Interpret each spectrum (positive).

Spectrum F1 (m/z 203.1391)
strong (>30%): 86.097 [C5H12N+ (loss of C4H7NO3)] 158.118 [C8H16NO2+ (loss of CH3NO)]
medium (5-30%): 84.081 [C5H10N+ (loss of C4H9NO3)] 86.060 [C4H8NO+ (loss of C5H11NO2)] 87.100 88.039 [C3H6NO2+ (loss of C6H13NO)] 112.112 [C7H14N+ (loss of C2H5NO3)] 114.055 [C5H8NO2+ (loss of C4H11NO)] 140.070 [C7H10NO2+ (loss of C2H9NO)] 144.102 [C7H14NO2+ (loss of C2H5NO)] 168.065
weak (<5%): 140.107 [C8H14NO+ (loss of CH5NO2)] 181.011 186.076
Call: Likely formula C9H18N2O3 ([M+H]+, ion C9H19N2O3+). Likely class: Carboxylic acids and derivatives. tR 0.4 min.
Structure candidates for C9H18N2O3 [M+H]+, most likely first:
  Leu-ala, CC(C)CC(N)C(=O)NC(C)C(=O)O: 22%
  H-ile-ala-oh, CCC(C)C(N)C(=O)NC(C)C(=O)O: 6%
  not listed: 72%

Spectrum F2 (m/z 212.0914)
strong (>30%): 70.065 [C4H8N+ (loss of C6H6O4)] 84.081 [C5H10N+ (loss of C5H4O4)] 87.044 [C4H7O2+ (loss of C6H7NO2)] 126.055 [C6H8NO2+ (loss of C4H6O2)] 184.097 [C9H14NO3+ (loss of CO)] 212.091 [precursor]
medium (5-30%): 72.081 [C4H10N+ (loss of C6H4O4)] 86.097 120.081 [C8H10N+ (loss of C2H4O4)] 129.102 130.086 [C6H12NO2+ (loss of C4H2O2)] 133.032 136.076 [C8H10NO+ (loss of C2H4O3)] 166.050 [C8H8NO3+ (loss of C2H6O)]
Call: The ion is C10H14NO4+. tR 0.5 min.

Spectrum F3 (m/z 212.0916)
strong (>30%): 70.066 [C4H8N+ (loss of C6H6O4)] 184.097 [C9H14NO3+ (loss of CO)] 212.092 [precursor]
medium (5-30%): 72.081 [C4H10N+ (loss of C6H4O4)] 84.081 [C5H10N+ (loss of C5H4O4)] 86.097 88.076 [C4H10NO+ (loss of C6H4O3)] 114.055 [C5H8NO2+ (loss of C5H6O2)] 116.071 [C5H10NO2+ (loss of C5H4O2)] 120.081 [C8H10N+ (loss of C2H4O4)] 184.042 185.100
weak (<5%): 69.070 [C5H9+ (loss of C5H5NO4)] 110.071
Call: The ion is C10H14NO4+. tR 0.7 min.

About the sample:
Source: Mus musculus
Mass spectrometer: Q Exactive
Preparation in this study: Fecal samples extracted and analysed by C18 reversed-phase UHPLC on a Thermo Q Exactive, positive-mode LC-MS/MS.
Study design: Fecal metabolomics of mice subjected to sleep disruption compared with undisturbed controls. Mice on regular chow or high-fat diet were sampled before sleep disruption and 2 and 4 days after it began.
This injection: method: C18 RP UHPLC, Q Exactive, positive mode; treatment: control (no sleep disruption); latitude and longitude as deposited: 42.06 N, 87.67 W; time: before sleep disruption; strain: C57BL/6N; medium: regular chow diet; material: feces
Study: ONR MouseStudy
